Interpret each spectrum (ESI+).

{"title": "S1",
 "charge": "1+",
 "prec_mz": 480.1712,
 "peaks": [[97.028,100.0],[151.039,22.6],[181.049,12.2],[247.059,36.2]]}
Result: C19H30NO13+; most likely C19H26O13 as [M+NH4]+. No structure assigned. Class: Tannins. RT = 294 s.
Fragment ions: 97.028: C5H5O2+ | 151.039: C8H7O3+ | 181.049: C9H9O4+ | 247.059: C13H11O5+
Structure candidates for C19H26O13 [M+NH4]+, most likely first: 0.23 COc1cc(C(=O)OCC2(O)COC(OCC3OC(O)C(O)C(O)C3O)C2O)ccc1O | 0.77 other

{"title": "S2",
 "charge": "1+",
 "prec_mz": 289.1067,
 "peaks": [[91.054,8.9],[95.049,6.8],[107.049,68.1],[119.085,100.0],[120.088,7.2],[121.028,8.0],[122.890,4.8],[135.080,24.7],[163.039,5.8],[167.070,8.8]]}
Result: Ion formula probably C16H17O5+. RT = 299 s.
Fragment ions: 91.054: C7H7+ | 95.049: C6H7O+ | 107.049: C7H7O+ | 119.085: C9H11+ | 121.028: C7H5O2+ | 135.080: C9H11O+ | 163.039: C9H7O3+ | 167.070: C9H11O3+

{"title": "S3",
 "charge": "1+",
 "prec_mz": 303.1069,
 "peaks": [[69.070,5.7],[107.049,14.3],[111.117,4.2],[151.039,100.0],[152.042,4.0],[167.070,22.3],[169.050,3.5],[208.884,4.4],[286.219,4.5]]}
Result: Ion formula probably C13H19O8+. RT = 300 s.
Fragment ions: 69.070: C5H9+ | 107.049: C7H7O+ | 111.117: C8H15+ | 151.039: C8H7O3+ | 167.070: C9H11O3+

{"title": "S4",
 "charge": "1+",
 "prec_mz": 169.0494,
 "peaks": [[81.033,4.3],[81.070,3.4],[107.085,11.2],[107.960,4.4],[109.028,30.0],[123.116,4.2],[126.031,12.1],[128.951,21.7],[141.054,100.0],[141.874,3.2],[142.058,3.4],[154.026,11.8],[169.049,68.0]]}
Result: C8H9O4+; most likely C8H8O4 as [M+H]+. No structure assigned. RT = 300 s.
Fragment ions: 81.033: C5H5O+ (C3H4O3 lost) | 109.028: C6H5O2+ (C2H4O2 lost) | 126.031: C6H6O3+• | 141.054: C7H9O3+ (CO lost) | 154.026: C7H6O4+• | 169.049: precursor
Structure candidates for C8H8O4 [M+H]+, most likely first: 0.16 2,6-Dimethoxyquinone, COC1=CC(=O)C=C(OC)C1=O | 0.10 2,5-Dimethoxy-1,4-benzoquinone, COC1=CC(=O)C(OC)=CC1=O | 0.04 4,5-dimethoxycyclohexa-3,5-diene-1,2-dione, COC1=CC(=O)C(=O)C=C1OC | 0.04 3,5-dimethoxycyclohexa-3,5-diene-1,2-dione, COC1=CC(=O)C(=O)C(OC)=C1 | 0.66 other

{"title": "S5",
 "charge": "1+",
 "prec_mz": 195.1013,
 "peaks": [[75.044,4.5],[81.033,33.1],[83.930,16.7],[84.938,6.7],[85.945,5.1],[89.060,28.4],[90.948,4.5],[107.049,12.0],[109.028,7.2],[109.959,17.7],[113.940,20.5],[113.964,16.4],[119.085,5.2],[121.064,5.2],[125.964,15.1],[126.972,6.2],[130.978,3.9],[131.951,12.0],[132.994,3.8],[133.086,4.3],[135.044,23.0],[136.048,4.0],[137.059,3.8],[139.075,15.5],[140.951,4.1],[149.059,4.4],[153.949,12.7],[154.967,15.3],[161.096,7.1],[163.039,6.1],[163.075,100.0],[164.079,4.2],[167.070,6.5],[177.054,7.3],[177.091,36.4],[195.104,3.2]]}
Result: C11H15O3+; most likely C11H14O3 as [M+H]+. No structure assigned. RT = 306 s.
Fragment ions: 75.044: C3H7O2+ | 81.033: C5H5O+ | 107.049: C7H7O+ (C4H8O2 lost) | 109.028: C6H5O2+ (C5H10O lost) | 119.085: C9H11+ (C2H4O3 lost) | 121.064: C8H9O+ (C3H6O2 lost) | 135.044: C8H7O2+ (C3H8O lost) | 139.075: C8H11O2+ (C3H4O lost) | 149.059: C9H9O2+ (C2H6O lost) | 163.075: C10H11O2+ (CH4O lost) | 167.070: C9H11O3+ (C2H4 lost) | 177.091: C11H13O2+ (H2O lost)

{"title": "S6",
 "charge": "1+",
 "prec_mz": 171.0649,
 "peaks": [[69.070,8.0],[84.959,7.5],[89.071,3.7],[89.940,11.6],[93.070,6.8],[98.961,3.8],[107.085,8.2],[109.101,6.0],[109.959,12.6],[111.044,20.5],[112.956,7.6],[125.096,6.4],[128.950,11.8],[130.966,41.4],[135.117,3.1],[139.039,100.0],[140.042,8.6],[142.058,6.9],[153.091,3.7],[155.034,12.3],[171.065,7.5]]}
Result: C8H11O4+; most likely C8H10O4 as [M+H]+. No structure assigned. RT = 307 s.
Fragment ions: 69.070: C5H9+ | 93.070: C7H9+ (CH2O4 lost) | 111.044: C6H7O2+ (C2H4O2 lost) | 139.039: C7H7O3+ (CH4O lost) | 155.034: C7H7O4+ (CH4 lost) | 171.065: precursor

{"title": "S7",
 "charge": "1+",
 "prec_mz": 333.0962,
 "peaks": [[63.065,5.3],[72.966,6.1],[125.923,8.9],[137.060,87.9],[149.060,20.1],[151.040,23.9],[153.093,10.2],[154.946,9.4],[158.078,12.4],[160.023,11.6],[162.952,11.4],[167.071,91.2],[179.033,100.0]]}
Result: C17H17O7+; most likely C17H16O7 as [M+H]+. No structure assigned. Class: Isoflavonoids. RT = 308 s.
Fragment ions: 137.060: C8H9O2+ | 149.060: C9H9O2+ | 151.040: C8H7O3+ | 167.071: C9H11O3+ | 179.033: C9H7O4+

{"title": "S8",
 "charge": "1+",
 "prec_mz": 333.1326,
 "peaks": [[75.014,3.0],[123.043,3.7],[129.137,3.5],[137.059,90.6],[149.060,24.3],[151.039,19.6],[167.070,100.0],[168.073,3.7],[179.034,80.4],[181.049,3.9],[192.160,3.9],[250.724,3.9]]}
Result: Ion formula C18H21O6+; adduct and structure open. RT = 310 s.
Fragment ions: 137.059: C8H9O2+ | 149.060: C9H9O2+ | 151.039: C8H7O3+ | 167.070: C9H11O3+ | 179.034: C9H7O4+

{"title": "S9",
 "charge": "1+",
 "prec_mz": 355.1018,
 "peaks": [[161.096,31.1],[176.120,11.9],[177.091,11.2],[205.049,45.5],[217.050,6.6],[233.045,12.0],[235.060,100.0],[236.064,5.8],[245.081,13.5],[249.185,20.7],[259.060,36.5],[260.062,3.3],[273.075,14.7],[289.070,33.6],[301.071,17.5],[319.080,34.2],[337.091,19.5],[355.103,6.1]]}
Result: C16H19O9+; most likely C16H18O9 as [M+H]+. No structure assigned. RT = 323 s.
Fragment ions: 161.096: C11H13O+ | 176.120: C12H16O+• | 177.091: C11H13O2+ | 205.049: C11H9O4+ | 217.050: C12H9O4+ | 233.045: C12H9O5+ | 235.060: C12H11O5+ | 245.081: C14H13O4+ | 259.060: C14H11O5+ (C2H8O4 lost) | 273.075: C15H13O5+ (CH6O4 lost) | 289.070: C15H13O6+ (CH6O3 lost) | 301.071: C16H13O6+ (3 H2O lost) | 319.080: C16H15O7+ (2 H2O lost) | 337.091: C16H17O8+ (H2O lost) | 355.103: precursor
Structure candidates for C16H18O9 [M+H]+, most likely first: 0.29 Biflorin, Cc1cc(=O)c2c(O)c(C3OC(CO)C(O)C(O)C3O)c(O)cc2o1 | 0.08 Isobiflorin, Cc1cc(=O)c2c(O)cc(O)c(C3OC(CO)C(O)C(O)C3O)c2o1 | 0.63 other

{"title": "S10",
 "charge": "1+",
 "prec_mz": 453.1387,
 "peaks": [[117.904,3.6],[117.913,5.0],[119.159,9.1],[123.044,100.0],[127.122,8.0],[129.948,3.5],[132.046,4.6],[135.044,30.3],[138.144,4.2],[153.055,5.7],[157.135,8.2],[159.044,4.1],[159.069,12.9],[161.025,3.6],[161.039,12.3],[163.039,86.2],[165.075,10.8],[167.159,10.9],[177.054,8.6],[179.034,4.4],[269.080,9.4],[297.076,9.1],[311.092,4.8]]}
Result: [M+H]+ of C21H24O11; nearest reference O=C(c1ccc(O)c(C2OC(CO)C(O)C(O)C2O)c1O)C(O)Cc1ccc(O)c(O)c1, or a close isomer. Ambiguous: O=C(Cc1ccc(O)c(O)c1)C(O)c1ccc(O)c(C2OC(CO)C(O)C(O)C2O)c1O fits too. Belongs to Phenylpropanoids and polyketides / Linear 1,3-diarylpropanoids. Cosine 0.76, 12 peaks. RT = 329 s.
Fragment ions: 123.044: C7H7O2+ | 135.044: C8H7O2+ | 153.055: C8H9O3+ | 159.044: C10H7O2+ | 163.039: C9H7O3+ | 177.054: C10H9O3+ | 269.080: C16H13O4+ | 311.092: C18H15O5+

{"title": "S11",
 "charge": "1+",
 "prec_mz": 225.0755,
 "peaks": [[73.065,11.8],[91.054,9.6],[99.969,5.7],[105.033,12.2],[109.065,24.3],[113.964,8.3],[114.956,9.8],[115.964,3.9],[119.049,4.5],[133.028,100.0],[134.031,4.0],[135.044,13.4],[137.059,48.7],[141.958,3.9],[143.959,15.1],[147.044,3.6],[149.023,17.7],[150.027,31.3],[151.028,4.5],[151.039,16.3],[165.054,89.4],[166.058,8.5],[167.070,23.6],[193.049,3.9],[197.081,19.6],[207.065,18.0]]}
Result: C11H13O5+; most likely C11H12O5 as [M+H]+. No structure assigned. RT = 329 s.
Fragment ions: 73.065: C4H9O+ | 91.054: C7H7+ | 105.033: C7H5O+ | 109.065: C7H9O+ | 119.049: C8H7O+ | 133.028: C8H5O2+ (C3H8O3 lost) | 135.044: C8H7O2+ (C3H6O3 lost) | 137.059: C8H9O2+ (C3H4O3 lost) | 149.023: C8H5O3+ (C3H8O2 lost) | 151.039: C8H7O3+ (C3H6O2 lost) | 165.054: C9H9O3+ (C2H4O2 lost) | 167.070: C9H11O3+ (C2H2O2 lost) | 197.081: C10H13O4+ (CO lost) | 207.065: C11H11O4+ (H2O lost)

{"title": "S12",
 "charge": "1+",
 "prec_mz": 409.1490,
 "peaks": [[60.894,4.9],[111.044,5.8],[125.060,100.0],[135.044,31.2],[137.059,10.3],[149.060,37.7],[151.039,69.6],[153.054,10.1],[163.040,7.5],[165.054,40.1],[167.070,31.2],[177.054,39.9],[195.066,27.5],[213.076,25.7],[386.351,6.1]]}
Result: C20H25O9+; most likely C20H24O9 as [M+H]+. No structure assigned. RT = 339 s.
Fragment ions: 111.044: C6H7O2+ | 125.060: C7H9O2+ | 135.044: C8H7O2+ | 137.059: C8H9O2+ | 149.060: C9H9O2+ | 151.039: C8H7O3+ | 153.054: C8H9O3+ | 163.040: C9H7O3+ | 165.054: C9H9O3+ | 167.070: C9H11O3+ | 177.054: C10H9O3+ | 195.066: C10H11O4+ | 213.076: C10H13O5+
Structure candidates for C20H24O9 [M+H]+, most likely first: 0.08 COc1cc(C(=O)C(CO)Oc2ccc(C(O)C(O)CO)cc2OC)ccc1O (in silico) | 0.03 COc1cc(C(O)C(CO)Oc2c(OC)cc(C(=O)CO)cc2OC)ccc1O | 0.89 other

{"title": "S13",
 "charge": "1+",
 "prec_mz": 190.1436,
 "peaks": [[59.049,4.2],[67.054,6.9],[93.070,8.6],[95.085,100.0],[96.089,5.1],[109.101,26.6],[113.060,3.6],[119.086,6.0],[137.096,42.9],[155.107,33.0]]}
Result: Ion formula C9H20NO3+; adduct and structure open. RT = 345 s.
Fragment ions: 59.049: C3H7O+ | 67.054: C5H7+ | 93.070: C7H9+ (C2H11NO3 lost) | 95.085: C7H11+ (C2H9NO3 lost) | 109.101: C8H13+ (CH7NO3 lost) | 119.086: C9H11+ (H9NO3 lost) | 137.096: C9H13O+ (2 H2O + NH3 lost) | 155.107: C9H15O2+ (H2O + NH3 lost)

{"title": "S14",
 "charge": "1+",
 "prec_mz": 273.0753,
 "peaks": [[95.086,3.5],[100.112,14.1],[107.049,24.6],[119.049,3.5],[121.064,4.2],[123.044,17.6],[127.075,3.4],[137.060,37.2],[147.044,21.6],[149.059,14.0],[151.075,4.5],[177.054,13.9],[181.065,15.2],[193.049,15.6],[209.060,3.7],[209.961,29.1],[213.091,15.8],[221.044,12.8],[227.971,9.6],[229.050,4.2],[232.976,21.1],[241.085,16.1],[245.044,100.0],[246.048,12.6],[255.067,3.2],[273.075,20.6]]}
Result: C15H13O5+; most likely C15H12O5 as [M+H]+. No structure assigned. RT = 349 s.
Fragment ions: 107.049: C7H7O+ | 121.064: C8H9O+ | 123.044: C7H7O2+ | 137.060: C8H9O2+ | 147.044: C9H7O2+ | 149.059: C9H9O2+ | 177.054: C10H9O3+ (C5H4O2 lost) | 181.065: C13H9O+ (C2H4O4 lost) | 193.049: C10H9O4+ (C5H4O lost) | 221.044: C11H9O5+ (C4H4 lost) | 229.050: C13H9O4+ (C2H4O lost) | 245.044: C13H9O5+ (C2H4 lost) | 273.075: precursor

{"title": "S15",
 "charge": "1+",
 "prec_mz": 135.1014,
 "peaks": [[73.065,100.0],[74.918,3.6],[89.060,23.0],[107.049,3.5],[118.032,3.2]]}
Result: Ion formula C6H15O3+; adduct and structure open. Another ion of the same compound would help confirm this. RT = 350 s.
Fragment ions: 73.065: C4H9O+ (C2H6O2 lost) | 89.060: C4H9O2+ (C2H6O lost)

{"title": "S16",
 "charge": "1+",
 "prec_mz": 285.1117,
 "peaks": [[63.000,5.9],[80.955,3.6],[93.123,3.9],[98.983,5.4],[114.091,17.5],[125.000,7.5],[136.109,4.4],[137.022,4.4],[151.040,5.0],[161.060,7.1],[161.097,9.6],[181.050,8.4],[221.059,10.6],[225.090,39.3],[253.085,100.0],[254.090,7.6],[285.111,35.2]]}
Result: Ion formula C17H17O4+; adduct and structure open. RT = 353 s.
Fragment ions: 161.060: C10H9O2+ | 161.097: C11H13O+ | 181.050: C9H9O4+ | 221.059: C15H9O2+ (C2H8O2 lost) | 225.090: C15H13O2+ (C2H4O2 lost) | 253.085: C16H13O3+ (CH4O lost) | 285.111: precursor

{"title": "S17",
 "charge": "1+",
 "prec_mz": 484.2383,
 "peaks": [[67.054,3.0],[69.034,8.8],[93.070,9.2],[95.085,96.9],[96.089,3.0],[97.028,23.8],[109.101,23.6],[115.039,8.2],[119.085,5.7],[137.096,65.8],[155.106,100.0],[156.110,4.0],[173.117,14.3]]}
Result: C20H38NO12+; most likely C20H34O12 as [M+NH4]+. No structure assigned. RT = 355 s.
Fragment ions: 69.034: C4H5O+ | 93.070: C7H9+ | 95.085: C7H11+ | 97.028: C5H5O2+ | 109.101: C8H13+ | 115.039: C5H7O3+ | 119.085: C9H11+ | 137.096: C9H13O+ | 155.106: C9H15O2+ | 173.117: C9H17O3+

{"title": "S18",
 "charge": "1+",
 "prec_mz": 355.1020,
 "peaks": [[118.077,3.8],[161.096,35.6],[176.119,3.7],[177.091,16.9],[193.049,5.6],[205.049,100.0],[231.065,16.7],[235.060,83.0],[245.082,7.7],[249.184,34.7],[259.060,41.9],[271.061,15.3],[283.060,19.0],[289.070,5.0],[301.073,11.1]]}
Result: C16H19O9+; most likely C16H18O9 as [M+H]+. No structure assigned. RT = 355 s.
Fragment ions: 161.096: C11H13O+ | 177.091: C11H13O2+ | 193.049: C10H9O4+ | 205.049: C11H9O4+ | 231.065: C13H11O4+ | 235.060: C12H11O5+ | 259.060: C14H11O5+ (C2H8O4 lost) | 271.061: C15H11O5+ (CH8O4 lost) | 283.060: C16H11O5+ (H8O4 lost) | 289.070: C15H13O6+ (CH6O3 lost)
Structure candidates for C16H18O9 [M+H]+, most likely first: 0.17 Biflorin, Cc1cc(=O)c2c(O)c(C3OC(CO)C(O)C(O)C3O)c(O)cc2o1 | 0.08 Isobiflorin, Cc1cc(=O)c2c(O)cc(O)c(C3OC(CO)C(O)C(O)C3O)c2o1 | 0.75 other

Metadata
The study covers: Aspergillaceae sp., Meruliaceae sp.
Mass spectrometer: Q Exactive Plus
Extract: 50/50 methanol/water
Material: unwetted wood shavings
Data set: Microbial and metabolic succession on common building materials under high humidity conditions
Tags: metabolomics, built environment, wood
